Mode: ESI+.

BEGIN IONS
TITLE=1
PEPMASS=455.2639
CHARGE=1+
69.070 11 C5H9+
81.070 13 C6H9+
93.070 10 C7H9+
97.065 26 C6H9O+
99.044 12 C5H7O2+
107.086 25 C8H11+
109.065 99 C7H9O+
109.101 27 C8H13+
111.081 32 C7H11O+
123.081 84 C8H11O+
125.060 12 C7H9O2+
125.096 24 C8H13O+
133.101 10 C10H13+
135.081 16 C9H11O+
135.117 9 C10H15+
149.096 10 C10H13O+
151.076 9 C9H11O2+
151.111 13 C10H15O+
153.091 17 C9H13O2+
163.111 23
167.107 20 C10H15O2+
177.091 25 C11H13O2+
181.086 100 C10H13O3+
195.102 30 C11H15O3+
205.122 14 C13H17O2+
209.118 21 C12H17O3+
251.128 31 C14H19O4+
303.339 9
END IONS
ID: The ion is C24H39O8+. Confidence 0.98. Observed at 282 s.

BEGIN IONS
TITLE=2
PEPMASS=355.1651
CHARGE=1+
91.057 4
105.070 2
117.070 6 C9H9+
132.081 2
134.096 28 C9H12N+
150.091 3
162.091 100 C10H12NO+ loss of C10H11NO3
174.128 46 C12H16N+ loss of C8H7NO4
190.086 5 C11H12NO2+ loss of C9H11NO2
210.091 6 C14H12NO+ loss of C6H11NO3
220.133 2
220.250 5
281.164 18
285.011 2
309.159 66 C19H21N2O2+ loss of CH2O2
309.200 3
355.166 3 C20H23N2O4+ precursor
END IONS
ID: Likely formula C20H22N2O4 ([M+H]+, ion C20H23N2O4+). Likely class: Carboxylic acids and derivatives. Confidence 0.98. Observed at 274 s.

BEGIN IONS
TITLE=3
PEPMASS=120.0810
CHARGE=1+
55.911 2
78.931 2
91.055 10 C7H7+ loss of CH3N
92.058 14
93.070 12 C7H9+ loss of HCN
98.059 2
103.055 45 C8H7+ loss of NH3
120.081 100 C8H10N+ precursor
END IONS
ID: The ion is C8H10N+. May be an in-source fragment. Confidence 1.00. Observed at 273 s.

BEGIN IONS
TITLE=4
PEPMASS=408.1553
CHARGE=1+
70.074 2
90.041 3
130.065 6 C9H8N+
188.070 4
218.872 25
263.081 100 C16H11N2O2+ loss of C6H11NO3
269.756 3
281.091 48
309.087 62 C17H13N2O4+ loss of C5H9NO
362.149 8
371.318 3
408.156 14 C22H22N3O5+ precursor
END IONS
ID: Likely formula C22H21N3O5 ([M+H]+, ion C22H22N3O5+). Confidence 0.94. Observed at 280 s.
Candidates for C22H21N3O5 [M+H]+, with the chance of each: CC(C)C(NC(=O)c1cc2c([nH]c3ccccc32)c(-c2ccc(CO)o2)n1)C(=O)O (in silico), p=23% | not listed, p=77%

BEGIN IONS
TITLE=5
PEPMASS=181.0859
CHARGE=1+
55.927 3
79.055 5 C6H7+ loss of C4H6O3
107.086 12 C8H11+ loss of C2H2O3
125.060 42 C7H9O2+ loss of C3H4O
135.080 7 C9H11O+ loss of CH2O2
136.088 24 C9H12O+•
167.849 4
181.086 100 C10H13O3+ precursor
END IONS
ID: The ion is C10H13O3+. Confidence 1.00. Observed at 282 s.

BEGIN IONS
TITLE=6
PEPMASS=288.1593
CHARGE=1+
136.972 4
172.112 4 C12H14N+ loss of C5H8O3
174.091 9 C11H12NO+ loss of C6H10O2
186.091 59 C12H12NO+ loss of C5H10O2
200.106 12 C13H14NO+ loss of C4H8O2
214.158 5 C15H20N+ loss of C2H2O3
242.128 3
242.154 100 C16H20NO+ loss of CH2O2
288.159 6 C17H22NO3+ precursor
END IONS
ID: Likely formula C17H21NO3 ([M+H]+, ion C17H22NO3+). Likely class: Carboxylic acids and derivatives. Confidence 0.96. Observed at 279 s.

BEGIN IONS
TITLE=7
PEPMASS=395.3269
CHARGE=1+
64.096 4
67.055 5 C5H7+
90.119 5
98.060 27 C5H8NO+
164.107 34 C10H14NO+
195.149 38 C11H19N2O+
196.206 37 C13H26N+ loss of C10H17NO3
225.232 9
377.319 6
395.326 100 C23H43N2O3+ precursor
END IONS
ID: Best ion formula, uncertain: C23H43N2O3+. Confidence 0.53. Observed at 281 s.

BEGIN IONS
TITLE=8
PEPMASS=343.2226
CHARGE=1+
57.071 6 C4H9+
72.081 52 C4H10N+
85.065 11 C5H9O+
86.097 100 C5H12N+
132.102 49 C6H14NO2+
184.133 17 C10H18NO2+ loss of C7H13NO3
END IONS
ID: Likely formula C17H30N2O5 ([M+H]+, ion C17H31N2O5+). Likely class: Carboxylic acids and derivatives. Confidence 0.97. Observed at 280 s.

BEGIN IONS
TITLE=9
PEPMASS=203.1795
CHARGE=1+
66.089 5
67.055 8 C5H7+ loss of C10H16
69.071 6 C5H9+ loss of C10H14
81.070 23 C6H9+ loss of C9H14
91.055 7 C7H7+ loss of C8H16
93.070 12 C7H9+ loss of C8H14
95.086 37 C7H11+ loss of C8H12
105.070 19 C8H9+ loss of C7H14
107.086 28 C8H11+ loss of C7H12
109.102 30 C8H13+ loss of C7H10
119.086 24 C9H11+ loss of C6H12
121.101 24 C9H13+ loss of C6H10
133.101 20 C10H13+ loss of C5H10
145.099 6
147.117 42 C11H15+ loss of C4H8
161.132 17 C12H17+ loss of C3H6
175.147 5
185.132 6
203.179 100 C15H23+ precursor
END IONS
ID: The ion is C15H23+. Confidence 1.00. Observed at 274 s.

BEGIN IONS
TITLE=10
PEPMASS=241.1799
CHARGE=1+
55.055 8 C4H7+ loss of C10H18O3
57.070 10 C4H9+ loss of C10H16O3
69.034 24 C4H5O+ loss of C10H20O2
69.071 58 C5H9+ loss of C9H16O3
81.070 8 C6H9+ loss of C8H16O3
83.086 23 C6H11+ loss of C8H14O3
85.028 6 C4H5O2+ loss of C10H20O
93.070 7 C7H9+ loss of C7H16O3
95.086 10 C7H11+ loss of C7H14O3
97.065 8 C6H9O+ loss of C8H16O2
97.101 14 C7H13+ loss of C7H12O3
107.086 22 C8H11+ loss of C6H14O3
109.102 21 C8H13+ loss of C6H12O3
111.080 11 C7H11O+ loss of C7H14O2
111.117 8 C8H15+ loss of C6H10O3
121.101 22 C9H13+ loss of C5H12O3
123.117 16 C9H15+ loss of C5H10O3
125.096 15 C8H13O+ loss of C6H12O2
135.117 9 C10H15+ loss of C4H10O3
139.148 6 C10H19+ loss of C4H6O3
143.071 23 C7H11O3+ loss of C7H14
149.133 37 C11H17+ loss of C3H8O3
153.091 11 C9H13O2+ loss of C5H12O
167.143 100 C11H19O+ loss of C3H6O2
171.102 5 C9H15O3+ loss of C5H10
187.148 5 C14H19+ loss of 3 H2O
205.158 7 C14H21O+ loss of 2 H2O
223.168 10
END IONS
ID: The ion is C14H25O3+. Confidence 0.99. Observed at 293 s.

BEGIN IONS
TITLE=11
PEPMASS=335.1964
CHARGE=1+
67.055 3
69.071 10 C5H9+
80.050 3
82.066 5 C5H8N+
86.097 3
94.065 2
95.050 6 C6H7O+
98.097 2
106.065 8 C7H8N+
108.045 9 C6H6NO+
131.085 2
134.060 12 C8H8NO+
148.112 62 C10H14N+ loss of C8H13NO4
149.071 5 C8H9N2O+ loss of C10H18O3
154.159 32 C10H20N+ loss of C8H7NO4
160.112 2
164.107 5 C10H14NO+ loss of C8H13NO3
176.107 100 C11H14NO+ loss of C7H13NO3
204.102 31 C12H14NO2+ loss of C6H13NO2
205.134 10 C12H17N2O+ loss of C6H10O3
217.910 7
221.128 3
233.127 4
261.196 25 C16H25N2O+ loss of C2H2O3
289.191 58 C17H25N2O2+ loss of CH2O2
335.194 4 C18H27N2O4+ precursor
END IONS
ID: Likely formula C18H26N2O4 ([M+H]+, ion C18H27N2O4+). Likely class: Carboxylic acids and derivatives. Confidence 0.86. Observed at 292 s.

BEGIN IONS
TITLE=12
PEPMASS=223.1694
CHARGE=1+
57.071 10 C4H9+ loss of C10H14O2
67.055 2
69.070 17 C5H9+ loss of C9H14O2
71.086 5 C5H11+ loss of C9H12O2
81.070 2
83.086 7 C6H11+ loss of C8H12O2
93.070 8 C7H9+ loss of C7H14O2
95.086 7 C7H11+ loss of C7H12O2
97.065 3
107.086 34 C8H11+ loss of C6H12O2
109.101 24 C8H13+ loss of C6H10O2
111.081 5 C7H11O+ loss of C7H12O
115.076 12 C6H11O2+ loss of C8H12
121.101 56 C9H13+ loss of C5H10O2
123.117 2
129.091 2
135.117 19 C10H15+ loss of C4H8O2
147.117 7 C11H15+ loss of C3H8O2
149.096 3
149.132 100 C11H17+ loss of C3H6O2
153.091 4 C9H13O2+ loss of C5H10
163.112 2
167.107 9 C10H15O2+ loss of C4H8
167.143 2
177.164 10 C13H21+ loss of CH2O2
187.149 4 C14H19+ loss of 2 H2O
205.159 16 C14H21O+ loss of H2O
223.169 13 C14H23O2+ precursor
END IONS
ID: The ion is C14H23O2+. Confidence 1.00. Observed at 293 s.

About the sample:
The study covers: Botrytis cinerea, Bacillus subtilis
Mass spectrometer: Q Exactive HF
Study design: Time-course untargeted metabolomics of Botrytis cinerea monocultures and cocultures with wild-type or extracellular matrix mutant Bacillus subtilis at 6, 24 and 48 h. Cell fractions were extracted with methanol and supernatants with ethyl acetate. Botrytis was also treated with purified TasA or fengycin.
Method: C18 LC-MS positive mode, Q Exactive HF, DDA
Data set: Botrytis-Bacillus - Interaction
Tags: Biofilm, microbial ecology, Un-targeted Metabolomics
